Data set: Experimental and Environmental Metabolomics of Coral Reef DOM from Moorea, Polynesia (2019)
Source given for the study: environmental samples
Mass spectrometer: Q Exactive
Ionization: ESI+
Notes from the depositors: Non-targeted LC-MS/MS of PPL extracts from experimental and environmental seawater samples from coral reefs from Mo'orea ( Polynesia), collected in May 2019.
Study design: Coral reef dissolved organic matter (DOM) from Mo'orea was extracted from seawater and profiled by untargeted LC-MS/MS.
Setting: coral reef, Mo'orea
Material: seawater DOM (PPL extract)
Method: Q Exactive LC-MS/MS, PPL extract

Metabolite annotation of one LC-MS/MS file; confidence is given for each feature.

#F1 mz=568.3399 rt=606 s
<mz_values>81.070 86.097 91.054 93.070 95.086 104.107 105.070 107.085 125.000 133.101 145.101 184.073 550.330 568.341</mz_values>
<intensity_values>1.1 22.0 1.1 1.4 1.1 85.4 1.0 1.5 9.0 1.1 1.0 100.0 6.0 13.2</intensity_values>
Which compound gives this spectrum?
Lipid: LPC 22:6 (C30H50NO7P, [M+H]+). Double-bond position and branching are not determined.

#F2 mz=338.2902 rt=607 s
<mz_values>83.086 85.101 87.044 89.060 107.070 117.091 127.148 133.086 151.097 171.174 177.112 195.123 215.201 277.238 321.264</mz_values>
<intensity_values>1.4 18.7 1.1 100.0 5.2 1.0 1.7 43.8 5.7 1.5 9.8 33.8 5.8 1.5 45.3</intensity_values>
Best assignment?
Likely formula C17H36O5 ([M+NH4]+, ion C17H40NO5+). Likely class: Organooxygen compounds.
Chance of each structure for C17H36O5 [M+NH4]+: 2-[2-[2-(2-nonoxyethoxy)ethoxy]ethoxy]ethanol, CCCCCCCCCOCCOCCOCCOCCO, p=34%; 2-[2-[2-[2-(7-methyloctoxy)ethoxy]ethoxy]ethoxy]ethanol, CC(C)CCCCCCOCCOCCOCCOCCO, p=6%; not listed, p=60%

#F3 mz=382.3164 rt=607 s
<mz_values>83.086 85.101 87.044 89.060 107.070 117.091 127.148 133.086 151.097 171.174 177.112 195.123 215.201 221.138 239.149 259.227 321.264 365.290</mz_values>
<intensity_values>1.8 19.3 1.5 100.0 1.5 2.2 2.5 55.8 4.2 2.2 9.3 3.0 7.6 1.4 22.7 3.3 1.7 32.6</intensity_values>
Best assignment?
Likely formula C19H40O6 ([M+NH4]+, ion C19H44NO6+). Likely class: Organooxygen compounds.
Chance of each structure for C19H40O6 [M+NH4]+: 3,6,9,12,15-Pentaoxatetracosan-1-ol, CCCCCCCCCOCCOCCOCCOCCOCCO, p=30%; CC(C)CCCCCCOCCOCCOCCOCCOCCO, p=5%; CCCCCC(C)CCOCCOCCOCCOCCOCCO, p=3%; not listed, p=62%

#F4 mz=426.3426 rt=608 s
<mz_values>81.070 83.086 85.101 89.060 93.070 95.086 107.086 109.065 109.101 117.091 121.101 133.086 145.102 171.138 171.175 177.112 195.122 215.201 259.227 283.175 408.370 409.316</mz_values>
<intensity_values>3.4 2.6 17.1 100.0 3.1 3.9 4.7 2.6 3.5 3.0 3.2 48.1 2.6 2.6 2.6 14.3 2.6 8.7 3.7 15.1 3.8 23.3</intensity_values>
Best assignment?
Likely formula C21H44O7 ([M+NH4]+, ion C21H48NO7+). Likely class: Organooxygen compounds.
Chance of each structure for C21H44O7 [M+NH4]+: CCCCCCCCCOCCOCCOCCOCCOCCOCCO, p=49%; not listed, p=51%

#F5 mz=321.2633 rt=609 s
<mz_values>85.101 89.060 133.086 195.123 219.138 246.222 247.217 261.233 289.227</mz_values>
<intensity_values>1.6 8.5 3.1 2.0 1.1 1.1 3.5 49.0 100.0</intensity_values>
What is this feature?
Unknown.

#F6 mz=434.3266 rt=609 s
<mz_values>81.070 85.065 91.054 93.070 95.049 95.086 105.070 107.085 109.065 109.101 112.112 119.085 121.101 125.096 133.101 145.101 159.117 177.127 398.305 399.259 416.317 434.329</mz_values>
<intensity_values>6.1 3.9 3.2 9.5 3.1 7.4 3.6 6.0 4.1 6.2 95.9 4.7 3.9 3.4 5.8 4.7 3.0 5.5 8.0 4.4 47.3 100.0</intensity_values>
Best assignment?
The ion is C26H44NO4+.

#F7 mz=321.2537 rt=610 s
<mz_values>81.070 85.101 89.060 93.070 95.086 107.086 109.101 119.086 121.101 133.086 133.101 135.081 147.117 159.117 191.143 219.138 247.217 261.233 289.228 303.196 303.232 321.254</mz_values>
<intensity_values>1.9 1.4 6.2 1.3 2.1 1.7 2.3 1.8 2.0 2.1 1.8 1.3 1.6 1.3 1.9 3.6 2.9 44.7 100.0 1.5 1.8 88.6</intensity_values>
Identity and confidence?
Likely formula C19H32N2O2 ([M+H]+, ion C19H33N2O2+).

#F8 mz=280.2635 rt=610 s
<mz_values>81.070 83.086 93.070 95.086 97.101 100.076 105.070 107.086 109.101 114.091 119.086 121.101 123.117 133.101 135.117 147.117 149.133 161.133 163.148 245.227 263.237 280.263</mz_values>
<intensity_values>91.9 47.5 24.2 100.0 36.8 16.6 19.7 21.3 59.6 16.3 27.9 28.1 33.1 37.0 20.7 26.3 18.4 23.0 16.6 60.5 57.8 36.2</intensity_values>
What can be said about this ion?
The ion is C18H34NO+.

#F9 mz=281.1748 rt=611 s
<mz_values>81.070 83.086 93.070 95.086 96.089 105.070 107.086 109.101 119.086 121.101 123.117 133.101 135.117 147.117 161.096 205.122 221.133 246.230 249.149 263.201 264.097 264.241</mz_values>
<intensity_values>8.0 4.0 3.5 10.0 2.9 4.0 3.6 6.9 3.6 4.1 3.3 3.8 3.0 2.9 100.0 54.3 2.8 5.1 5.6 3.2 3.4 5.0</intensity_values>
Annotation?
Likely formula C16H24O4 ([M+H]+, ion C16H25O4+).
Chance of each structure for C16H24O4 [M+H]+: COCCOCCOC(=O)c1ccc(C(C)(C)C)cc1 (in silico), p=18%; not listed, p=82%

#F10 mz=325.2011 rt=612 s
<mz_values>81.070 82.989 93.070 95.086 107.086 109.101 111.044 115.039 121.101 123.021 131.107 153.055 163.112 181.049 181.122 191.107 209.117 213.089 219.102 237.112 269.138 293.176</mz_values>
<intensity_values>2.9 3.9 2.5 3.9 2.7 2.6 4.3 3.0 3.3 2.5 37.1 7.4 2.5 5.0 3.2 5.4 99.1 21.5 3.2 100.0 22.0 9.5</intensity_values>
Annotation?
Likely formula C18H28O5 ([M+H]+, ion C18H29O5+).

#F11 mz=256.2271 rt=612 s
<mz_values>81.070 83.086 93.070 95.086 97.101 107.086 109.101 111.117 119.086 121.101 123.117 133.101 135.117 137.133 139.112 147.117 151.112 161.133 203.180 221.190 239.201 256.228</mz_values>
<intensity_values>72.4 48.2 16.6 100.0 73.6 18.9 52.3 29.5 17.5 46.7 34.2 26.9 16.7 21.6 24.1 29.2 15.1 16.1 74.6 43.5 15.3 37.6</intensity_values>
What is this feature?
The ion is C15H30NO2+.

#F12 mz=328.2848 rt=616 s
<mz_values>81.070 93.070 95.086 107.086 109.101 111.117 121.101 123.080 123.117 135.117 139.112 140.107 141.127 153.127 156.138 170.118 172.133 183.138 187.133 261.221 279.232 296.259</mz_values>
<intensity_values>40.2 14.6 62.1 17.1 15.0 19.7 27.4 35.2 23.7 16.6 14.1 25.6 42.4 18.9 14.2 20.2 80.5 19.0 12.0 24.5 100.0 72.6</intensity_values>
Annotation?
The ion is C19H38NO3+.

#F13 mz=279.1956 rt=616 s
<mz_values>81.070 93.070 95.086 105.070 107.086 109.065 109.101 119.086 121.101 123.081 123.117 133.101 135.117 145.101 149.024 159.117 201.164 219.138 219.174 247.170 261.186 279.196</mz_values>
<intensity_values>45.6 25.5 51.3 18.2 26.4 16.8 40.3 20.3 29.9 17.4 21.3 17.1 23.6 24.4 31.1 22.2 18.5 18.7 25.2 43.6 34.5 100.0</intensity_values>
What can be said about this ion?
The ion is C17H27O3+.

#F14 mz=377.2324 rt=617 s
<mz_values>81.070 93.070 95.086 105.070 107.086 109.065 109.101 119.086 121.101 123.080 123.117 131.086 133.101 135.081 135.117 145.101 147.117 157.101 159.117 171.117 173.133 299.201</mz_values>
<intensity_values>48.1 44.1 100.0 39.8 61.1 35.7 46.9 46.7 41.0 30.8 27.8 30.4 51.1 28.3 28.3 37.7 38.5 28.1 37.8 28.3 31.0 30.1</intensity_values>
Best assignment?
The ion is C22H33O5+.

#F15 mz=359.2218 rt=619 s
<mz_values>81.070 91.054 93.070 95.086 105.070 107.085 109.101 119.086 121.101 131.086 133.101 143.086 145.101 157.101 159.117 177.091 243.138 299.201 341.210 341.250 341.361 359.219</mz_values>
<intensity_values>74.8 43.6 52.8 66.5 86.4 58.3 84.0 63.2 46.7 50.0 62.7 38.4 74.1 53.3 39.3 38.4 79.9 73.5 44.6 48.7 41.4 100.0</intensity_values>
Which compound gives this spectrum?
The ion is C22H31O4+.

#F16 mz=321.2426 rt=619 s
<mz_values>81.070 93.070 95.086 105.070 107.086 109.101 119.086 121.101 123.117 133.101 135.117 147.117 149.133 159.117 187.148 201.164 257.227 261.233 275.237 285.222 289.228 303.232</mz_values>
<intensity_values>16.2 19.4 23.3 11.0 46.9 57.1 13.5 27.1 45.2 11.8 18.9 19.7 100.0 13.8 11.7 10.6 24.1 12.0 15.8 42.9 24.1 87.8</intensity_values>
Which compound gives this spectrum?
The ion is C20H33O3+. Likely class: Prenol lipids.

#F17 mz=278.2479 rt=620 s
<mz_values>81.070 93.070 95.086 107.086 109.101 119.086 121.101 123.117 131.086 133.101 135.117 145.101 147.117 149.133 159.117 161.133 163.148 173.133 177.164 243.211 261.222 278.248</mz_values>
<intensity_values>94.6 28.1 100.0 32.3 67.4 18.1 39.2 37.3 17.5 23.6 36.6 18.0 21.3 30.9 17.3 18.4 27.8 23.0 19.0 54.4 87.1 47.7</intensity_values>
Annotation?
The ion is C18H32NO+.

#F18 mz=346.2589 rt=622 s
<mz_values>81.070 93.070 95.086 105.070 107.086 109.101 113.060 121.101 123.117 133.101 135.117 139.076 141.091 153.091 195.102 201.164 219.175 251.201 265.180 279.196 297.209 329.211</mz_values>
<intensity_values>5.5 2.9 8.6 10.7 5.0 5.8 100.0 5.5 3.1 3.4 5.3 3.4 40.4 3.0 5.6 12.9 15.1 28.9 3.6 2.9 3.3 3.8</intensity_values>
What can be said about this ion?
Likely formula C18H32O5 ([M+NH4]+, ion C18H36NO5+).

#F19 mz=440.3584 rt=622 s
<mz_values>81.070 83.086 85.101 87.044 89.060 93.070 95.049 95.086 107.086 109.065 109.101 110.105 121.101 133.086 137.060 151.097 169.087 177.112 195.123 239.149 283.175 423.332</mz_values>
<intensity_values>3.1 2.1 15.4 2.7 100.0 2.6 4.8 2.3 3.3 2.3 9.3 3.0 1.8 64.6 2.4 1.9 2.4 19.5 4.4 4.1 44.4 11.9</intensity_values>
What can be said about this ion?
Likely formula C22H46O7 ([M+NH4]+, ion C22H50NO7+). Likely class: Organooxygen compounds.
Chance of each structure for C22H46O7 [M+NH4]+: CCCCCCCCCCOCCOCCOCCOCCOCCOCCO, p=45%; CC(C)CCCCCCCOCCOCCOCCOCCOCCOCCO, p=6%; not listed, p=49%

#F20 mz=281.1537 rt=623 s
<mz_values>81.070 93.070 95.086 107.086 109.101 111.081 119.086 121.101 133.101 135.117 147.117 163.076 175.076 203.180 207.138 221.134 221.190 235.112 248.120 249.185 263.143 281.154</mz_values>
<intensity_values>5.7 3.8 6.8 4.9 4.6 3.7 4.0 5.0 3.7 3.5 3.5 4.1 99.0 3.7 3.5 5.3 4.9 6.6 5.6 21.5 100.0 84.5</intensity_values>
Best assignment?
The ion is C19H21O2+.

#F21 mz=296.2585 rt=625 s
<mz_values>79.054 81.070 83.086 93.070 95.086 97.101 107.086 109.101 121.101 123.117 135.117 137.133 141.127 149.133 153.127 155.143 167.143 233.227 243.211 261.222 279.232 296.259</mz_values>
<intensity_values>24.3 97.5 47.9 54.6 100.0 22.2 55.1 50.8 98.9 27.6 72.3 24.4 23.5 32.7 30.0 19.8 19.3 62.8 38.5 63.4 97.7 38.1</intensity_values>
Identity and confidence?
The ion is C18H34NO2+.

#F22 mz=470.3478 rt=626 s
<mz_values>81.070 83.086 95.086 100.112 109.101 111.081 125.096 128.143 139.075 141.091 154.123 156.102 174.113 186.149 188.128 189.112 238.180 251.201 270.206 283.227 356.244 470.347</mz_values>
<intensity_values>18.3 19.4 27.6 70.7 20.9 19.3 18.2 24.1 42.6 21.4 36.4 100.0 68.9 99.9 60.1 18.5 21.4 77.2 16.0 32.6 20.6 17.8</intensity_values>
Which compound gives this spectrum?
The ion is C26H48NO6+.

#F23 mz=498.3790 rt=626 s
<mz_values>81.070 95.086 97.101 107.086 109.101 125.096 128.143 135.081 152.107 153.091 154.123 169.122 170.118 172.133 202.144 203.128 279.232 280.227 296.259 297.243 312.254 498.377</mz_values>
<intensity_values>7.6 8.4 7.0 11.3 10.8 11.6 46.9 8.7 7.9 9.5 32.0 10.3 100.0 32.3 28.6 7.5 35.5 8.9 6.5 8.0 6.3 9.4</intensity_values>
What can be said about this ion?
Likely formula C28H51NO6 ([M+H]+, ion C28H52NO6+).

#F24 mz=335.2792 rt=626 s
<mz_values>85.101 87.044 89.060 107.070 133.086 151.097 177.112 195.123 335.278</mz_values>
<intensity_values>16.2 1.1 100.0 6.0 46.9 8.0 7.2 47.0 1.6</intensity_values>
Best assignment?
The ion is C18H39O5+. Likely class: Organooxygen compounds.

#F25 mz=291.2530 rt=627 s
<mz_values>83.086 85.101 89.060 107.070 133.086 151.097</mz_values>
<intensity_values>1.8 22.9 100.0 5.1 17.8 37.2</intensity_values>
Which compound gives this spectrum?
Likely formula C16H34O4 ([M+H]+, ion C16H35O4+).
Chance of each structure for C16H34O4 [M+H]+: 2-[2-(2-decoxyethoxy)ethoxy]ethanol, CCCCCCCCCCOCCOCCOCCO, p=30%; 2-[2-[2-(8-methylnonoxy)ethoxy]ethoxy]ethanol, CC(C)CCCCCCCOCCOCCOCCO, p=16%; 2-[2-[2-(7-methylnonoxy)ethoxy]ethoxy]ethanol, CCC(C)CCCCCCOCCOCCOCCO, p=6%; 2-[2-[2-(3-methylnonoxy)ethoxy]ethoxy]ethanol, CCCCCCC(C)CCOCCOCCOCCO, p=6%; not listed, p=42%
